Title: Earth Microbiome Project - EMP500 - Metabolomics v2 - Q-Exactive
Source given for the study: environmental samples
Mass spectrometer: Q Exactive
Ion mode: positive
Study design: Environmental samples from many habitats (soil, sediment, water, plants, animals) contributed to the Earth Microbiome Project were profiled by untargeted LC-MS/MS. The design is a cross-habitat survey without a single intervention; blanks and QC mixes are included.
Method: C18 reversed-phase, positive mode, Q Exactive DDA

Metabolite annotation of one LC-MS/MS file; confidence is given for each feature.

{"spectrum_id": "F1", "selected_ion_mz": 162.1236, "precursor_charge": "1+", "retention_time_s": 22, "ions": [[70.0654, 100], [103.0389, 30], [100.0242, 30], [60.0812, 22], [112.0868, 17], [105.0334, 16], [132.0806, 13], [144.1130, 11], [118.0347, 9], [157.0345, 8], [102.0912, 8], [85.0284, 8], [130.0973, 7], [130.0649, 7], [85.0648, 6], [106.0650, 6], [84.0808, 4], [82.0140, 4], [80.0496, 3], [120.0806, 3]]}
Composition C6H16N3O2+; not identified further. This ion alone may not settle the call.
Annotated peaks: 60.0812 C3H10N+; 70.0654 C4H8N+; 85.0284 C4H5O2+; 85.0648 C5H9O+; 102.0912 C5H12NO+; 112.0868 C5H10N3+; 130.0973 C5H12N3O+; 144.1130 C6H14N3O+

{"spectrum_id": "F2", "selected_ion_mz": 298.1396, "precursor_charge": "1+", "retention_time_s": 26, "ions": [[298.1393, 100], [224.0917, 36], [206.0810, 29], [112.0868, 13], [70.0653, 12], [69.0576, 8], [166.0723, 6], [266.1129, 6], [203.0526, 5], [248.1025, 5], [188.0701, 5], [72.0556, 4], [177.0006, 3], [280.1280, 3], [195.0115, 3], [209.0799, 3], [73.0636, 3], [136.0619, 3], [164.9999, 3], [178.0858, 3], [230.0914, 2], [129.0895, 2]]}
Composition C13H20N3O5+; not identified further.
Annotated peaks: 70.0653 C4H8N+; 112.0868 C5H10N3+; 178.0858 C10H12NO2+; 188.0701 C11H10NO2+; 206.0810 C11H12NO3+; 209.0799 C11H13O4+; 224.0917 C11H14NO4+; 248.1025 C12H14N3O3+; 266.1129 C12H16N3O4+; 280.1280 C13H18N3O4+; 298.1393 C13H20N3O5+ (precursor)

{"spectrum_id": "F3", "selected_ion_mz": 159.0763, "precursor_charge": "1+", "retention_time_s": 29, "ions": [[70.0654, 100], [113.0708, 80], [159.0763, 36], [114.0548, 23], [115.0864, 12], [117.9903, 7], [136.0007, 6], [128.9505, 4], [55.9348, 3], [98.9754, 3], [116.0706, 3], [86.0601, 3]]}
C6H11N2O3+; most likely C6H10N2O3 as [M+H]+. No structure assigned. Class: Carboxylic acids and derivatives.
Chance of each structure for C6H10N2O3 [M+H]+: NC(CCCN=C=O)C(=O)O (in silico) (0.09); 2-oxo-1,3-diazepane-4-carboxylic acid, O=C1NCCCC(C(=O)O)N1 (0.07); not listed (0.84)
Annotated peaks: 70.0654 C4H8N+; 113.0708 C5H9N2O+; 114.0548 C5H8NO2+; 115.0864 C5H11N2O+; 159.0763 C6H11N2O3+ (precursor)
